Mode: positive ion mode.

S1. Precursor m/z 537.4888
strong [over 30%]	149.1310	233.2251 [C17H29+]	251.2357 [C17H31O+]
medium [5 to 30%]	150.1340	151.1459	153.1261	163.1459	167.1411	177.1626 [C13H21+]	181.1580 [C12H21O+]	185.1521	191.1779	195.1728	234.2273	252.2388	269.2461 [C17H33O2+]	501.4691	502.4710
weak [up to 5%]	155.1403	164.1513	165.1617	167.1772	168.1446	171.1370 [C10H19O2+]	178.1682	199.1657	209.1917	519.4757 [C34H63O3+ (H2O lost)]
Annotation: Lipid *OC(CCCCCCCCCCCCCC)CC(=O)O with * = one 17:1 acyl chain (C34H64O4, [M+H]+), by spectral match. Retention 276 s.

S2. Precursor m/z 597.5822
strong [over 30%]	281.2831 [C19H37O+]	299.2938 [C19H39O2+]
medium [5 to 30%]	263.2727 [C19H35+]	282.2869	300.2969	317.3043 [C19H41O3+]
weak [up to 5%]	151.1469	201.1837	215.2000	301.3005	318.3078
Annotation: Ion formula C38H77O4+; adduct and structure open. Retention 348 s.

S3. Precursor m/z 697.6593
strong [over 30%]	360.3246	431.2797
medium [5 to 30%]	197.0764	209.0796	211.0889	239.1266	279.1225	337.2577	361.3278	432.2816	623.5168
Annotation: Ion formula C44H86N2NaO2+; adduct and structure open. Another ion of the same compound would help confirm this. Retention 350 s.

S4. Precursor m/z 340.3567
strong [over 30%]	298.3094 [C19H40NO+ (C3H6 lost)]	340.3565 [C22H46NO+ (precursor)]
medium [5 to 30%]	299.3128
Annotation: Ion formula C22H46NO+; adduct and structure open. Retention 361 s.

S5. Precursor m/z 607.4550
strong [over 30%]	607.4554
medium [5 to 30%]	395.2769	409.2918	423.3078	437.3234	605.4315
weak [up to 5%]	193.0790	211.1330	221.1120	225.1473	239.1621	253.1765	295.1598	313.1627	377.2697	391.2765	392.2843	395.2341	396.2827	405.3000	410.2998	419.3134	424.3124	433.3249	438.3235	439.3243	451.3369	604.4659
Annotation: No annotation. Retention 388 s.

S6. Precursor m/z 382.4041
strong [over 30%]	340.3568 [C22H46NO+ (C3H6 lost)]	382.4037 [C25H52NO+ (precursor)]
medium [5 to 30%]	298.3102 [C19H40NO+ (C6H12 lost)]	326.3410 [C21H44NO+ (C4H8 lost)]	341.3602
weak [up to 5%]	299.3121	342.3628
Annotation: Ion formula C25H52NO+; adduct and structure open. Retention 428 s.

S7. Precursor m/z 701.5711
strong [over 30%]	355.2617 [C24H35O2+]	397.3095 [C27H41O2+]	398.3120
medium [5 to 30%]	159.1153	213.1622	227.1417 [C16H19O+]	245.1530 [C16H21O2+]	319.2399 [C24H31+]	337.2519 [C24H33O+]	338.2544	356.2675	363.3227	411.3264 [C28H43O2+]	415.3227
weak [up to 5%]	145.0996	161.1302	199.1475	209.1315	215.1779	227.1779	229.1565	241.1928	243.1735	246.1552	247.1672	289.2149	303.2295	399.3158
Annotation: CCCCCCCCC=CCCCCCCCCCC(=O)OC1CCC2(C)C(C1)CC(O)C1C2CC(O)C2(C)C(C(C)CCC(=O)O)CCC12 or a close isomer (C44H76O6, [M+H]+). Retention 435 s.

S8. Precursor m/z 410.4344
strong [over 30%]	410.4348 [C27H56NO+ (precursor)]
medium [5 to 30%]	354.3715 [C23H48NO+ (C4H8 lost)]
weak [up to 5%]	186.1844	298.3097 [C19H40NO+ (C8H16 lost)]	355.3739
Annotation: Ion formula C27H56NO+; adduct and structure open. Retention 462 s.
Chance of each structure for C27H55NO [M+H]+: 0.10 N-butyltricosanamide, CCCCCCCCCCCCCCCCCCCCCCC(=O)NCCCC | 0.03 CCCCCCCCCCCCCCCCCCCCCCC(=O)NCC(C)C (in silico) | 0.87 none of these

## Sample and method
Acquired on: maXis
Run details: method: LC-MS/MS, maXis Q-ToF, positive mode; run type: standard; material: synthetic acyl ester mixture with fatty acid C19:0
Dataset: Synthetic mixtures of acyl esters
